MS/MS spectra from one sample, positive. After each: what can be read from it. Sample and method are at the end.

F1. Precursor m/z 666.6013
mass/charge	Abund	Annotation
339.2879	7	C21H39O3+
341.3039	39	C21H41O3+
365.3045	41	C23H41O3+
367.3204	7	C23H43O3+
631.5635	100	C41H75O4+ (loss of H2O + NH3)
648.6440	5
649.5778	8	C41H77O5+ (loss of NH3)
666.5963	87	C41H80NO5+ (precursor)
[M+NH4]+ of DG 18:0_20:2, C41H76O5 (rule-based lipid annotation). Double-bond positions are not determined. It comes off at 512 s.

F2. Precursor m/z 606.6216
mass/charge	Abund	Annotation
548.5672	10
548.5879	4
571.5832	10	C40H75O+ (loss of H2O + NH3)
588.6180	4
589.5906	100	C40H77O2+ (loss of NH3)
Ion formula C40H80NO2+; adduct and structure open. It comes off at 548 s.

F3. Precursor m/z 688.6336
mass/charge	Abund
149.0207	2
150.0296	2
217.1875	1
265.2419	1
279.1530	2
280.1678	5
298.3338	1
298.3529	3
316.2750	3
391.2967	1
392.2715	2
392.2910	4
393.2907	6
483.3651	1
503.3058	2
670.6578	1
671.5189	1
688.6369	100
No confident match or formula. It comes off at 556 s.

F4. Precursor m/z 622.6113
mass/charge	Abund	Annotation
264.2681	41	C18H34N+
282.2786	6	C18H36NO+
339.2873	8	C21H39O3+
586.5954	10
604.6002	100	C40H78NO2+ (loss of H2O)
622.6120	28	C40H80NO3+ (precursor)
Lipid: Cer 18:1;O2/22:0 (C40H79NO3, [M+H]+). It comes off at 510 s.

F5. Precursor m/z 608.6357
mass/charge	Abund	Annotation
177.1076	1
268.3004	15	C18H38N+
286.3090	2	C18H40NO+
340.3577	7	C22H46NO+
550.5898	5	C37H76NO+ (loss of C3H6O)
550.6179	1
590.6261	20	C40H80NO+ (loss of H2O)
591.3460	2
591.5726	1
591.6064	1	C40H79O2+ (loss of NH3)
606.6875	5
608.6288	100	C40H82NO2+ (precursor)
Likely formula C40H81NO2 ([M+H]+, ion C40H82NO2+). It comes off at 538 s.
Possible structures for C40H81NO2 [M+H]+ (probability): N-[(2S,3R)-3-hydroxyoctadecan-2-yl]docosanamide, CCCCCCCCCCCCCCCCCCCCCC(=O)NC(C)C(O)CCCCCCCCCCCCCCC: 30%; CCCCCCCCCCCCCCCCCCCCCC(=O)NC(CO)CCCCCCCCCCCCCCCC (in silico): 5%; other: 65%

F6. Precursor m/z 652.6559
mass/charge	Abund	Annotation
284.2960	5	C18H38NO+
302.3075	3
368.3771	3
412.4505	9	C27H58NO+
551.5937	2
565.6143	2
616.6456	2
634.6506	47	C42H84NO2+ (loss of H2O)
635.6092	3
652.6580	100	C42H86NO3+ (precursor)
Lipid Cer 42:0;O2 (C42H85NO3, [M+H]+); chains and positions are not fixed. It comes off at 546 s.

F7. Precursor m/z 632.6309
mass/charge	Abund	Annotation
252.2688	3	C17H34N+
264.2681	33	C18H34N+
282.2779	4	C18H36NO+
354.4085	11	C24H52N+
602.6249	2	C41H80NO+ (loss of CH2O)
614.6224	9	C42H80NO+ (loss of H2O)
632.6328	100	C42H82NO2+ (precursor)
Ion formula C42H82NO2+; adduct and structure open. Class: Sphingolipids. It comes off at 535 s.

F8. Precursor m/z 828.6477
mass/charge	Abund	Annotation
264.2702	5
618.6169	4	C41H80NO2+
630.6194	16	C42H80NO2+ (loss of C5H11O6P)
648.6243	20	C42H82NO3+ (loss of C5H9O5P)
687.6268	78	C45H83O4+ (loss of C2H8NO4P)
810.6778	55
828.6592	100
[M+H]+ of PE 42:2, C47H90NO8P (rule-based lipid annotation). It comes off at 508 s.

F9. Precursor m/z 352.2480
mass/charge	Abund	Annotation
74.0972	100	C4H12N+
352.2493	36	C20H34NO4+ (precursor)
Ion formula C20H34NO4+; adduct and structure open. It comes off at 550 s.

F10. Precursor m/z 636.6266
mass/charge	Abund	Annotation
250.2517	4	C17H32N+
264.2667	35	C18H34N+
282.2797	5	C18H36NO+
600.6036	8	C41H78NO+ (loss of 2 H2O)
618.6148	100	C41H80NO2+ (loss of H2O)
636.6282	31	C41H82NO3+ (precursor)
Fragments are those of a ceramide. Mass fits Cer 18:1;O2/23:0, C41H81NO3, as [M+H]+. It comes off at 523 s.

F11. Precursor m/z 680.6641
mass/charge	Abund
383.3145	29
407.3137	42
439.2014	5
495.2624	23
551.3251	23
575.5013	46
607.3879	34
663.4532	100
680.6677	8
Unassigned. It comes off at 511 s.

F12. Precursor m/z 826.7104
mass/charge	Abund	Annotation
264.2678	19	C18H34N+
628.6377	13	C43H82NO+ (loss of C6H14O7)
646.6468	42	C43H84NO2+ (loss of C6H12O6)
664.6545	6
808.7001	100	C49H94NO7+ (loss of H2O)
826.7104	46	C49H96NO8+ (precursor)
Likely formula C49H95NO8 ([M+H]+, ion C49H96NO8+). Class: Sphingolipids. It comes off at 516 s.

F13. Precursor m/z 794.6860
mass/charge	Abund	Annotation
252.2675	2	C17H34N+
264.2677	16	C18H34N+
282.2785	2	C18H36NO+
368.3885	1	C24H50NO+
444.3317	1	C24H46NO6+
602.6219	2	C41H80NO+ (loss of C7H12O6)
614.6219	14	C42H80NO+ (loss of C6H12O6)
616.6369	4	C42H82NO+ (loss of C6H10O6)
632.6324	8	C42H82NO2+ (loss of C6H10O5)
792.1443	1
794.6837	100	C48H92NO7+ (precursor)
Likely formula C48H93NO8 ([M+H-H2O]+, ion C48H92NO7+). Class: Sphingolipids. It comes off at 499 s.

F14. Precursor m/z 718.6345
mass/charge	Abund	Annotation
184.0741	11
265.2549	3
282.2675	5
282.2807	12
285.2760	3
339.2901	12	C21H39O3+
341.3092	23	C24H39N+•
343.2921	3
343.3170	5
389.3086	4
417.3356	26	C27H45O3+
423.3786	3
577.4990	6
577.5237	32
577.5629	3
603.5297	32
603.5525	8	C43H71O+ (loss of C2H13NO4)
683.5765	4
683.5999	22	C45H79O4+ (loss of H2O + NH3)
701.6023	41	C45H81O5+ (loss of NH3)
701.6467	10
718.6293	100	C45H84NO5+ (precursor)
Ion formula C45H84NO5+; adduct and structure open. It comes off at 527 s.

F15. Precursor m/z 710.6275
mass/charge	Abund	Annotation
409.3271	39
411.3453	26	C25H47O4+
437.3608	13	C27H49O4+
577.5172	13	C37H69O4+ (loss of C6H15NO2)
605.5475	37	C39H73O4+ (loss of C4H11NO2)
640.6295	2
692.6926	4
693.5956	2
710.6276	100	C43H84NO6+ (precursor)
[M+NH4]+ of TG 40:1, C43H80O6 (rule-based lipid annotation). It comes off at 554 s.

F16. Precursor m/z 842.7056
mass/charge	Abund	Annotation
184.0734	5
264.2681	12	C18H34N+
632.6310	6	C42H82NO2+
644.6318	33	C43H82NO2+ (loss of C6H14O7)
662.6434	43	C43H84NO3+ (loss of C6H12O6)
680.6643	7
824.6975	100	C49H94NO8+ (loss of H2O)
842.7066	79	C49H96NO9+ (precursor)
Likely formula C49H95NO9 ([M+H]+, ion C49H96NO9+). It comes off at 508 s.

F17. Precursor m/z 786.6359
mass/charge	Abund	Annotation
184.0706	1
307.3001	1	C21H39O+
339.2921	2
390.2753	2	C20H41NO4P+
392.2906	14	C20H43NO4P+
395.3513	28	C25H47O3+
397.3699	4	C28H47N+•
448.3554	3	C24H51NO4P+
645.6136	12	C43H81O3+ (loss of C2H8NO4P)
768.6278	2	C45H87NO6P+ (loss of H2O)
786.6340	100	C45H89NO7P+ (precursor)
Likely formula C45H88NO7P ([M+H]+, ion C45H89NO7P+). Class: Glycerophospholipids. It comes off at 520 s.

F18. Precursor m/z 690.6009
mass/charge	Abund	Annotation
297.2585	9	C22H33+
315.2654	34
341.3036	87	C21H41O3+
389.3016	61
549.5013	4
575.4944	13
575.5167	4	C41H67O+ (loss of C2H13NO4)
655.5646	84	C43H75O4+ (loss of H2O + NH3)
672.6316	13
673.5724	100	C43H77O5+ (loss of NH3)
[M+NH4]+ of DG 18:0_22:4, C43H76O5 (rule-based lipid annotation). It comes off at 507 s.

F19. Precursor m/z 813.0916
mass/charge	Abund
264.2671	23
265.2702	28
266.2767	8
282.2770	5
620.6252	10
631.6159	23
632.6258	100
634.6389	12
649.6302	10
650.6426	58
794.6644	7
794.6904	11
Unknown. It comes off at 495 s.

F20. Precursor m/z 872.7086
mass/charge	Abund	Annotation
124.9996	1	C2H6O4P+
184.0723	18	C5H15NO4P+
608.4631	1	C32H67NO7P+
869.9218	4
872.7074	100	C50H99NO8P+ (precursor)
Level 3: PC 42:1 | C50H98NO8P | [M+H]+. It comes off at 528 s.

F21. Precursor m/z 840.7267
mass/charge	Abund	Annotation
264.2680	17	C18H34N+
642.6534	13	C44H84NO+ (loss of C6H14O7)
660.6636	43	C44H86NO2+ (loss of C6H12O6)
678.6712	6	C44H88NO3+ (loss of C6H10O5)
822.7179	100	C50H96NO7+ (loss of H2O)
840.7294	57	C50H98NO8+ (precursor)
Likely formula C50H97NO8 ([M+H]+, ion C50H98NO8+). Class: Sphingolipids. It comes off at 528 s.

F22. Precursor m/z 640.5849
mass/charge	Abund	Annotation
313.2732	8	C19H37O3+
339.2891	52	C21H39O3+
341.3051	53	C21H41O3+
367.3201	8	C23H43O3+
605.5490	100	C39H73O4+ (loss of H2O + NH3)
623.5573	11	C39H75O5+ (loss of NH3)
640.5866	40	C39H78NO5+ (precursor)
Head-group and chain ions give diacylglycerol: DG 18:0_18:1, C39H74O5, [M+NH4]+. Double-bond positions are not determined. It comes off at 504 s.

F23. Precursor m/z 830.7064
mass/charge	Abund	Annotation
184.0731	14	C9H12O4+•
632.6295	4	C42H82NO2+ (loss of C6H14O7)
650.6423	43	C42H84NO3+ (loss of C6H12O6)
668.6534	73	C42H86NO4+ (loss of C6H10O5)
689.6327	9
812.6909	6	C48H94NO8+ (loss of H2O)
830.7101	100	C48H96NO9+ (precursor)
Likely formula C48H95NO9 ([M+H]+, ion C48H96NO9+). Class: Sphingolipids. It comes off at 505 s.

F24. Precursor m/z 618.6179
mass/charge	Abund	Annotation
250.2541	4	C17H32N+
252.2649	2
264.2681	25	C18H34N+
282.2776	5	C18H36NO+
340.3854	4
588.6133	1
600.6038	10	C41H78NO+ (loss of H2O)
618.6141	100	C41H80NO2+ (precursor)
Ion formula C41H80NO2+; adduct and structure open. Class: Sphingolipids. It comes off at 523 s.

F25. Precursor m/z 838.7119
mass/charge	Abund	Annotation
264.2681	17	C18H34N+
640.6363	10	C44H82NO+ (loss of C6H14O7)
655.6119	9
658.6477	41	C44H84NO2+ (loss of C6H12O6)
676.6575	5	C44H86NO3+ (loss of C6H10O5)
779.6087	18
820.7013	100	C50H94NO7+ (loss of H2O)
Likely formula C50H95NO8 ([M+H]+, ion C50H96NO8+). It comes off at 502 s.

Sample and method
Organism: Mus musculus
Run details: time: 16 weeks of age; treatment: high-fat diet plus streptozotocin; strain: C57BL/6; material: dorsal root ganglia
Title: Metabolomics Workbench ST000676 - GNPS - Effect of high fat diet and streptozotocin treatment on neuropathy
